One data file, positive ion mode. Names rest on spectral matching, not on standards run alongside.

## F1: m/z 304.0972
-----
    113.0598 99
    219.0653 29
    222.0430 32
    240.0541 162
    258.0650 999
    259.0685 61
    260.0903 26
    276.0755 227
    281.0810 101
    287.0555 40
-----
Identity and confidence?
Unknown. RT = 3.2 min

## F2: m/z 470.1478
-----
    81.0700 424 = C6H9+
    95.0856 742 = C7H11+
    113.0420 701 = C6H9S+
    123.0805 999 = C8H11O+
    130.0500 413 = C5H8NO3+
    167.0340 719 = C8H7O4+
    173.0632 461 = C8H13O2S+
    193.0498 463 = C10H9O4+
    195.0290 548 = C9H7O5+
    291.1228 576 = C16H19O5+
-----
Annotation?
Likely formula C21H27NO9S ([M+H]+, ion C21H28NO9S+). Estimated probability 0.99. RT = 3.2 min.
Ranked candidates for C21H27NO9S [M+H]+: CC(=O)NC(CS(=O)C1CCCC(C)OC(=O)Cc2cc(O)cc(O)c2C(=O)C1)C(=O)O (in silico) 0.21; something else 0.79

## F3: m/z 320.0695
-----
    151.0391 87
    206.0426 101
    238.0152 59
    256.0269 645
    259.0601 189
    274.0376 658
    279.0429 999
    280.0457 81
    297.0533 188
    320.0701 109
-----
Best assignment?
Unknown. RT = 3.2 min

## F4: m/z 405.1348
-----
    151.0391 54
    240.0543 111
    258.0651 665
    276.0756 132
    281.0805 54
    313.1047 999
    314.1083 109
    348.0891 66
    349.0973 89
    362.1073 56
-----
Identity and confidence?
No confident match or formula. RT = 3.2 min

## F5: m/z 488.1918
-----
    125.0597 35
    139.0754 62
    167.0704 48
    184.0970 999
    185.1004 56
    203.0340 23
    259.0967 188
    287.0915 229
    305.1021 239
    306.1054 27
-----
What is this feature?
No confident match or formula. RT = 3.3 min

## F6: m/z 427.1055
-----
    113.0056 621 = C5H5OS+
    123.0441 921 = C7H7O2+
    123.0805 736 = C8H11O+
    131.0526 560 = C6H11OS+
    167.0341 702 = C8H7O4+
    169.0496 828 = C8H9O4+
    213.0581 584 = C10H13O3S+
    233.0446 999 = C12H9O5+
    259.0636 623 = C11H15O5S+
    427.1063 843 = C19H23O9S+ (precursor)
-----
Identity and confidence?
Likely formula C19H22O9S ([M+H]+, ion C19H23O9S+). Estimated probability 0.97. RT = 3.3 min.
Ranked candidates for C19H22O9S [M+H]+: Cyclosulfoxicurvularin, CC1CCCC2C(C(=O)c3c(O)cc(O)cc3CC(=O)O1)C(O)(C(=O)O)C[S+]2[O-] 0.20; something else 0.80

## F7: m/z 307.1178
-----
    69.0336 428 = C4H5O+
    111.0805 694 = C7H11O+
    121.0649 720 = C8H9O+
    123.0441 405 = C7H7O2+
    139.0755 651 = C8H11O2+
    191.0704 552 = C11H11O3+
    219.0653 999 = C12H11O4+ (C4H8O2 lost)
    247.0603 604 = C13H11O5+ (C3H8O lost)
    289.1072 763 = C16H17O5+ (H2O lost)
    307.1178 640 = C16H19O6+ (precursor)
-----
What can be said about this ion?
Ion formula C16H19O6+; adduct and structure open. Estimated probability 1.00. RT = 3.3 min

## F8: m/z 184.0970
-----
    97.0649 39 = C6H9O+ (C3H5NO2 lost)
    111.0805 24 = C7H11O+ (C2H3NO2 lost)
    121.0649 27 = C8H9O+ (CH5NO2 lost)
    125.0598 279 = C7H9O2+ (C2H5NO lost)
    139.0755 389 = C8H11O2+ (CH3NO lost)
    142.0863 30 = C7H12NO2+ (C2H2O lost)
    157.0860 43 = C8H13O3+ (HCN lost)
    166.0863 91 = C9H12NO2+ (H2O lost)
    167.0704 219 = C9H11O3+ (NH3 lost)
    184.0969 999 = C9H14NO3+ (precursor)
-----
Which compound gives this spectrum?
Ion formula C9H14NO3+; adduct and structure open. Estimated probability 1.00. RT = 3.4 min

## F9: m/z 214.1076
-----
    57.0702 79 = C4H9+
    85.0648 67 = C5H9O+
    86.0965 57 = C5H12N+
    137.0598 241 = C8H9O2+ (C2H7NO2 lost)
    151.0754 143 = C9H11O2+ (CH5NO2 lost)
    172.0969 999 = C8H14NO3+ (C2H2O lost)
    179.0704 582 = C10H11O3+ (H2O + NH3 lost)
    183.0492 57
    196.0969 95 = C10H14NO3+ (H2O lost)
    214.1075 218 = C10H16NO4+ (precursor)
-----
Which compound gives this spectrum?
Ion formula C10H16NO4+; adduct and structure open. Estimated probability 1.00. RT = 3.4 min

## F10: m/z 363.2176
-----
    81.0700 768 = C6H9+
    109.1013 774 = C8H13+
    145.1014 537 = C11H13+
    173.0962 999 = C12H13O+
    187.1483 519 = C14H19+
    247.1695 424 = C16H23O2+
    309.1849 911 = C21H25O2+ (3 H2O lost)
    327.1955 797 = C21H27O3+ (2 H2O lost)
    345.2062 798 = C21H29O4+ (H2O lost)
    363.2176 432 = C21H31O5+ (precursor)
-----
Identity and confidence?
Ion formula C21H31O5+; adduct and structure open. Estimated probability 0.99. RT = 3.5 min

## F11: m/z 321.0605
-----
    203.0704 77 = C12H11O3+
    231.0653 999 = C13H11O4+ (C2H2O4 lost)
    232.0687 68
    257.0446 390 = C14H9O5+ (CH2O2 + H2O lost)
    258.0480 26
    259.0603 132 = C14H11O5+ (CH2O3 lost)
    275.0552 47 = C14H11O6+ (CH2O2 lost)
    277.0707 80 = C14H13O6+ (CO2 lost)
    303.0500 984 = C15H11O7+ (H2O lost)
    304.0533 77
-----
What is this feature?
Likely formula C15H12O8 ([M+H]+, ion C15H13O8+). Class: Benzene and substituted derivatives. Estimated probability 0.99. RT = 3.5 min.
Ranked candidates for C15H12O8 [M+H]+: alternarian acid, COc1cc(O)c(C(=O)O)c(-c2c(C)cc(C(=O)O)oc2=O)c1 0.30; Alternatain B, COc1cc(O)c(C(=O)O)c(-c2cc(=O)oc(C(=O)O)c2C)c1 0.07; COc1cc(O)c(C(=O)O)c(-c2c(C)cc(=O)oc2C(=O)O)c1 0.04; COc1cc(O)cc(-c2c(C)cc(C(=O)O)oc2=O)c1C(=O)O 0.04; COc1cc(O)c2c(=O)oc(C(=O)O)c(C(C)=CC(=O)O)c2c1 0.03; something else 0.52

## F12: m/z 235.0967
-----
    129.0699 33
    161.0962 168 = C11H13O+ (C2H2O3 lost)
    174.0676 99
    175.0755 327 = C11H11O2+ (C2H4O2 lost)
    185.0599 171 = C12H9O2+ (CH6O2 lost)
    189.0912 302 = C12H13O2+ (CH2O2 lost)
    191.0704 215 = C11H11O3+ (C2H4O lost)
    217.0860 999 = C13H13O3+ (H2O lost)
    218.0893 70
    235.0966 517 = C13H15O4+ (precursor)
-----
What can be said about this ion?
Ion formula C13H15O4+; adduct and structure open. Estimated probability 1.00. RT = 3.5 min

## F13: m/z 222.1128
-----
    55.0546 288 = C4H7+
    58.0655 251 = C3H8N+
    73.0649 263 = C4H9O+
    115.0755 925 = C6H11O2+
    119.0493 285 = C8H7O+
    122.0601 309 = C7H8NO+
    162.0914 245 = C10H12NO+ (C2H4O2 lost)
    178.1227 331 = C11H16NO+ (CO2 lost)
    194.1177 339 = C11H16NO2+ (CO lost)
    222.1124 999 = C12H16NO3+ (precursor)
-----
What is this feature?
Ion formula C12H16NO3+; adduct and structure open. Estimated probability 0.99. RT = 3.5 min

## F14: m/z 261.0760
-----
    187.0755 145 = C12H11O2+ (C2H2O3 lost)
    189.0911 64 = C12H13O2+ (C2O3 lost)
    191.0703 81 = C11H11O3+ (C3H2O2 lost)
    199.0755 70 = C13H11O2+ (CH2O3 lost)
    215.0704 271 = C13H11O3+ (CH2O2 lost)
    217.0861 915 = C13H13O3+ (CO2 lost)
    219.0654 113 = C12H11O4+ (C2H2O lost)
    233.0809 330 = C13H13O4+ (CO lost)
    243.0654 450 = C14H11O4+ (H2O lost)
    261.0759 999 = C14H13O5+ (precursor)
-----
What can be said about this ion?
Ion formula C14H13O5+; adduct and structure open. Estimated probability 1.00. RT = 3.6 min

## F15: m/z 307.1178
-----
    69.0700 431 = C5H9+
    93.0700 445 = C7H9+
    97.0649 976 = C6H9O+
    115.0754 590 = C6H11O2+
    123.0441 408 = C7H7O2+
    139.0755 242 = C8H11O2+
    167.0340 999 = C8H7O4+
    195.0290 703 = C9H7O5+
    265.1072 341 = C14H17O5+ (C2H2O lost)
    289.1071 260 = C16H17O5+ (H2O lost)
-----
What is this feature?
Ion formula C16H19O6+; adduct and structure open. Estimated probability 1.00. RT = 3.6 min

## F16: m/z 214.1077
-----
    57.0702 99 = C4H9+
    85.0649 66 = C5H9O+
    86.0965 78 = C5H12N+
    112.0758 43 = C6H10NO+
    140.0343 54 = C6H6NO3+ (C4H10O lost)
    172.0969 999 = C8H14NO3+ (C2H2O lost)
    187.0755 78
    196.0968 104 = C10H14NO3+ (H2O lost)
    200.0472 56
    214.1076 249 = C10H16NO4+ (precursor)
-----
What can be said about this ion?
Ion formula C10H16NO4+; adduct and structure open. Estimated probability 1.00. RT = 3.6 min

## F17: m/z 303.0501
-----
    203.0702 76 = C12H11O3+ (C3O4 lost)
    231.0652 999 = C13H11O4+ (C2O3 lost)
    232.0685 76
    257.0445 385 = C14H9O5+ (CH2O2 lost)
    258.0472 28
    259.0602 78 = C14H11O5+ (CO2 lost)
    275.0552 72 = C14H11O6+ (CO lost)
    303.0499 715 = C15H11O7+ (precursor)
-----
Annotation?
Ion formula C15H11O7+; adduct and structure open. Estimated probability 1.00. RT = 3.6 min

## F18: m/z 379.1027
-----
    151.0728 351
    154.0500 587
    210.1127 702
    241.0861 173 = C15H13O3+
    269.0811 999 = C16H13O4+
    281.0810 271 = C17H13O4+ (CH6O5 lost)
    287.0917 211 = C16H15O5+ (C2H4O4 lost)
    297.0760 202 = C17H13O5+ (CH6O4 lost)
    343.0813 557 = C18H15O7+ (2 H2O lost)
    361.0919 403 = C18H17O8+ (H2O lost)
-----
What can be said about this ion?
Likely formula C18H18O9 ([M+H]+, ion C18H19O9+). Estimated probability 0.96. RT = 3.6 min.
Ranked candidates for C18H18O9 [M+H]+: Alternatain C, COc1cc(O)c2c(c1)C1=CC3OC(O)(C(=O)O)CC3(O)CC1(C)OC2=O 0.38; something else 0.62

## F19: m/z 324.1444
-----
    97.0649 402 = C6H9O+
    115.0754 373 = C6H11O2+
    195.0290 318 = C9H7O5+
    219.0653 999 = C12H11O4+
    220.0689 275
    243.0654 316 = C14H11O4+ (C2H11NO2 lost)
    261.0759 977 = C14H13O5+ (C2H9NO lost)
    262.0793 338
    263.0553 402
    307.1173 346 = C16H19O6+ (NH3 lost)
-----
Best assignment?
Likely formula C16H18O6 ([M+NH4]+, ion C16H22NO6+). Estimated probability 0.99. RT = 3.7 min

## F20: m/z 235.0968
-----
    129.0700 34
    161.0962 177 = C11H13O+ (C2H2O3 lost)
    174.0676 92
    175.0755 327 = C11H11O2+ (C2H4O2 lost)
    185.0599 168 = C12H9O2+ (CH6O2 lost)
    189.0912 321 = C12H13O2+ (CH2O2 lost)
    191.0704 425 = C11H11O3+ (C2H4O lost)
    217.0860 999 = C13H13O3+ (H2O lost)
    218.0896 75
    235.0966 900 = C13H15O4+ (precursor)
-----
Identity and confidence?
Likely formula C13H14O4 ([M+H]+, ion C13H15O4+). Estimated probability 0.83. RT = 3.7 min

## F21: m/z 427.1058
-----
    123.0441 100 = C7H7O2+
    123.0804 80 = C8H11O+
    167.0340 83 = C8H7O4+
    169.0496 107 = C8H9O4+
    233.0446 124 = C12H9O5+
    261.0398 79 = C13H9O6+
    272.0681 999 = C15H12O5+•
    273.0729 145
    279.0499 82 = C13H11O7+
    427.1057 238 = C19H23O9S+ (precursor)
-----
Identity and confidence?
Best ion formula, uncertain: C19H23O9S+. Estimated probability 0.79. RT = 3.7 min

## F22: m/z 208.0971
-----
    55.0546 299 = C4H7+
    101.0598 654 = C5H9O2+
    108.0444 999 = C6H6NO+
    120.0808 380 = C8H10N+ (C3H4O3 lost)
    122.0601 342 = C7H8NO+ (C4H6O2 lost)
    148.0757 183 = C9H10NO+ (C2H4O2 lost)
    150.0914 230 = C9H12NO+ (C2H2O2 lost)
    162.0913 233 = C10H12NO+ (CH2O2 lost)
    180.1020 658 = C10H14NO2+ (CO lost)
    208.0968 403 = C11H14NO3+ (precursor)
-----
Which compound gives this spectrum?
Ion formula C11H14NO3+; adduct and structure open. Estimated probability 0.99. RT = 3.7 min.
Ranked candidates: 5-[2-formyl-5-(hydroxymethyl)pyrrol-1-yl]pentanoic acid, O=Cc1ccc(CO)n1CCCCC(=O)O as [M+H-H2O]+ (in silico) 0.06; CC(C)C1C(=O)OCc2ccc(C=O)n21 as [M+H]+ 0.06; CC(CC(=O)O)Cn1c(C=O)ccc1CO as [M+H-H2O]+ (in silico) 0.03; something else 0.85

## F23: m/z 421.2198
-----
    197.0423 10 = C7H10NaO5+
    247.1669 12 = C14H24NaO2+
    261.1826 40 = C15H26NaO2+
    305.1725 21 = C16H26NaO4+
    319.1880 10 = C17H28NaO4+
    379.0536 12
    385.1997 14
    403.2094 184 = C21H32NaO6+ (H2O lost)
    404.2129 28
    421.2198 999 = C21H34NaO7+ (precursor)
-----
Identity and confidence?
Likely formula C21H34O7 ([M+Na]+, ion C21H34NaO7+). Estimated probability 0.97. RT = 3.7 min

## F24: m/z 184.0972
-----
    97.0649 48 = C6H9O+ (C3H5NO2 lost)
    111.0441 55 = C6H7O2+ (C3H7NO lost)
    123.0442 54 = C7H7O2+ (C2H7NO lost)
    125.0598 292 = C7H9O2+ (C2H5NO lost)
    139.0755 406 = C8H11O2+ (CH3NO lost)
    157.0861 46 = C8H13O3+ (HCN lost)
    165.0911 48
    166.0858 102 = C9H12NO2+ (H2O lost)
    167.0704 233 = C9H11O3+ (NH3 lost)
    184.0966 999 = C9H14NO3+ (precursor)
-----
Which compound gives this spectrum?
Likely formula C9H13NO3 ([M+H]+, ion C9H14NO3+). Estimated probability 0.91. RT = 3.7 min.
Ranked candidates for C9H13NO3 [M+H]+: 3-Aipta, CC(=O)C1=C(O)C(C(C)C)NC1=O 0.15; something else 0.85

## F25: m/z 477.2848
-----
    85.0648 334 = C5H9O+
    113.0598 260 = C6H9O2+
    120.0575 263 = C8H8O+•
    311.2005 241 = C21H27O2+
    405.2425 430 = C27H33O3+ (H8O4 lost)
    423.2531 894 = C27H35O4+ (3 H2O lost)
    441.2634 999 = C27H37O5+ (2 H2O lost)
    442.2670 190
    459.2739 511 = C27H39O6+ (H2O lost)
    477.2848 897 = C27H41O7+ (precursor)
-----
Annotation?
Ion formula C27H41O7+; adduct and structure open. Estimated probability 1.00. RT = 3.8 min

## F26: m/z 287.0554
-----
    113.0598 45
    185.0599 18 = C12H9O2+
    213.0546 25 = C13H9O3+ (C2H2O3 lost)
    241.0497 55 = C14H9O4+ (CH2O2 lost)
    254.0211 25
    259.0603 162 = C14H11O5+ (CO lost)
    260.0636 13
    269.0447 102 = C15H9O5+ (H2O lost)
    272.0316 32 = C14H8O6+•
    287.0551 999 = C15H11O6+ (precursor)
-----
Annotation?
Ion formula C15H11O6+; adduct and structure open. Estimated probability 1.00. RT = 3.8 min

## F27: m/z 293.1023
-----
    198.0675 31
    201.0911 78 = C13H13O2+ (C2H4O4 lost)
    211.0755 46 = C14H11O2+ (CH6O4 lost)
    213.0911 68 = C14H13O2+ (CH4O4 lost)
    215.0703 29 = C13H11O3+ (C2H6O3 lost)
    229.0860 166 = C14H13O3+ (CH2O2 + H2O lost)
    239.0703 139 = C15H11O3+ (3 H2O lost)
    257.0808 999 = C15H13O4+ (2 H2O lost)
    258.0843 89
    275.0915 254 = C15H15O5+ (H2O lost)
-----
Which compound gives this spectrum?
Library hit: Altenuene; C15H16O6; [M+H]+; COc1cc(O)c2c(c1)C1=CC(O)C(O)CC1(C)OC2=O. RT = 3.8 min

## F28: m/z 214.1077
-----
    57.0702 97 = C4H9+
    85.0648 74 = C5H9O+
    86.0964 84 = C5H12N+
    140.0342 50 = C6H6NO3+ (C4H10O lost)
    172.0968 999 = C8H14NO3+ (C2H2O lost)
    173.1001 45
    187.0754 115
    196.0968 93 = C10H14NO3+ (H2O lost)
    198.0677 43
    214.1075 210 = C10H16NO4+ (precursor)
-----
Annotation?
Ion formula C10H16NO4+; adduct and structure open. Estimated probability 1.00. RT = 3.8 min

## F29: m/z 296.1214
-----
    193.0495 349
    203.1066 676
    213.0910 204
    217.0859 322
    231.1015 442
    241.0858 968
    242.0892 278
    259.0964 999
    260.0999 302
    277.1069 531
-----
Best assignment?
No annotation. RT = 3.8 min

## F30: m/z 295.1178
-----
    193.0497 263 = C10H9O4+
    203.1067 546 = C13H15O2+ (C2H4O4 lost)
    213.0911 153 = C14H13O2+ (CH6O4 lost)
    217.0860 296 = C13H13O3+ (C2H6O3 lost)
    231.1017 379 = C14H15O3+ (CH2O2 + H2O lost)
    241.0860 854 = C15H13O3+ (3 H2O lost)
    258.0844 241
    259.0967 999 = C15H15O4+ (2 H2O lost)
    277.1071 542 = C15H17O5+ (H2O lost)
    295.1177 301 = C15H19O6+ (precursor)
-----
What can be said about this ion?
Likely formula C15H18O6 ([M+H]+, ion C15H19O6+). Estimated probability 0.99. RT = 3.8 min.
Ranked candidates for C15H18O6 [M+H]+: COc1cc(O)c2c(c1)C1CC(O)C(O)CC1(C)OC2=O 0.29; Scytalol A, COc1cc(O)c2c(c1)C(O)C1CC(C)(O)OCC1C2=O 0.03; something else 0.68

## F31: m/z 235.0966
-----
    161.0962 134 = C11H13O+ (C2H2O3 lost)
    166.1227 42
    174.0677 76
    175.0755 247 = C11H11O2+ (C2H4O2 lost)
    185.0600 120 = C12H9O2+ (CH6O2 lost)
    189.0912 262 = C12H13O2+ (CH2O2 lost)
    191.0704 516 = C11H11O3+ (C2H4O lost)
    217.0861 765 = C13H13O3+ (H2O lost)
    218.0900 54
    235.0966 999 = C13H15O4+ (precursor)
-----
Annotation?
Likely formula C13H14O4 ([M+H]+, ion C13H15O4+). Estimated probability 0.83. RT = 3.8 min

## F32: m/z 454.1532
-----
    81.0700 277 = C6H9+
    95.0856 525 = C7H11+
    122.0271 254 = C3H8NO2S+
    123.0805 851 = C8H11O+
    167.0340 247 = C8H7O4+
    169.0496 236 = C8H9O4+
    193.0497 517 = C10H9O4+
    195.0289 275 = C9H7O5+
    273.1123 337 = C16H17O4+
    291.1228 999 = C16H19O5+
-----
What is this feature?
Likely formula C21H27NO8S ([M+H]+, ion C21H28NO8S+). Estimated probability 0.96. RT = 3.9 min.
Ranked candidates for C21H27NO8S [M+H]+: CC(=O)NC(CSC1CCCC(C)OC(=O)Cc2cc(O)cc(O)c2C(=O)C1)C(=O)O (in silico) 0.20; something else 0.80

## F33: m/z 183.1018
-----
    55.0546 40 = C4H7+
    111.0441 119 = C6H7O2+ (C4H8O lost)
    123.0441 120 = C7H7O2+ (C3H8O lost)
    123.0804 34 = C8H11O+ (C2H4O2 lost)
    125.0598 128 = C7H9O2+ (C3H6O lost)
    139.0755 168 = C8H11O2+ (C2H4O lost)
    165.0911 117 = C10H13O2+ (H2O lost)
    166.0854 41
    167.0704 98 = C9H11O3+ (CH4 lost)
    183.1017 999 = C10H15O3+ (precursor)
-----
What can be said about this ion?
Likely formula C10H14O3 ([M+H]+, ion C10H15O3+). Estimated probability 0.85. RT = 3.9 min

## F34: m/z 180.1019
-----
    96.0444 197 = C5H6NO+ (C5H8O lost)
    97.0285 178 = C5H5O2+ (C5H9N lost)
    120.0445 292 = C7H6NO+ (C3H8O lost)
    124.0394 452 = C6H6NO2+ (C4H8 lost)
    135.0806 175 = C9H11O+ (CH3NO lost)
    138.0915 475 = C8H12NO+ (C2H2O lost)
    139.0755 156 = C8H11O2+ (C2H3N lost)
    152.1070 184 = C9H14NO+ (CO lost)
    163.0754 296 = C10H11O2+ (NH3 lost)
    180.1020 999 = C10H14NO2+ (precursor)
-----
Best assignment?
Best ion formula, uncertain: C10H14NO2+. Estimated probability 0.87. RT = 3.9 min

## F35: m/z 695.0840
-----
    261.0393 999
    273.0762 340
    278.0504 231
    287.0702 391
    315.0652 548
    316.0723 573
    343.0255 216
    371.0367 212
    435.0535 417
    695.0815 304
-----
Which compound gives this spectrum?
Unknown. RT = 3.9 min

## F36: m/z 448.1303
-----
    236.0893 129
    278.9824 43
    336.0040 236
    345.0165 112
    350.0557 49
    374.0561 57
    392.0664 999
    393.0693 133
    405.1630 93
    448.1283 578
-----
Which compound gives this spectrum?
No confident match or formula. RT = 3.9 min

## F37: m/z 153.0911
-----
    55.0182 130 = C3H3O+ (C6H10O lost)
    79.0543 52 = C6H7+ (C3H6O2 lost)
    93.0699 146 = C7H9+ (C2H4O2 lost)
    97.0284 215 = C5H5O2+ (C4H8 lost)
    107.0856 155 = C8H11+ (CH2O2 lost)
    111.0805 459 = C7H11O+ (C2H2O lost)
    115.0390 91
    125.0961 288 = C8H13O+ (CO lost)
    135.0805 433 = C9H11O+ (H2O lost)
    153.0910 999 = C9H13O2+ (precursor)
-----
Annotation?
Ion formula C9H13O2+; adduct and structure open. Estimated probability 1.00. RT = 3.9 min

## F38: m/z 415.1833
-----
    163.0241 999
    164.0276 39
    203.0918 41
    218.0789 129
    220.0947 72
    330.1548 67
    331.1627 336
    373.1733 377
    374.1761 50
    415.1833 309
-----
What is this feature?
Unassigned. RT = 3.9 min

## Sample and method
Organism or sample type: Alternaria
Mass spectrometer: Q Exactive
Preparation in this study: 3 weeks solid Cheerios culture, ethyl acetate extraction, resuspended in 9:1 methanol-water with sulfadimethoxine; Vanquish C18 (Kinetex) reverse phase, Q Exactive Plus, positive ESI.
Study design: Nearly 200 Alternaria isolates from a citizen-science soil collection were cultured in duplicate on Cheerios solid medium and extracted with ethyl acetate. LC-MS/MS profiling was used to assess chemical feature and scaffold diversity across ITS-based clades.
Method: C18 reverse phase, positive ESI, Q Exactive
Time: 3 weeks
Material: fungal culture extract
Extract: ethyl acetate
Study: Chemical and Genetic Fungal Diversity
MassIVE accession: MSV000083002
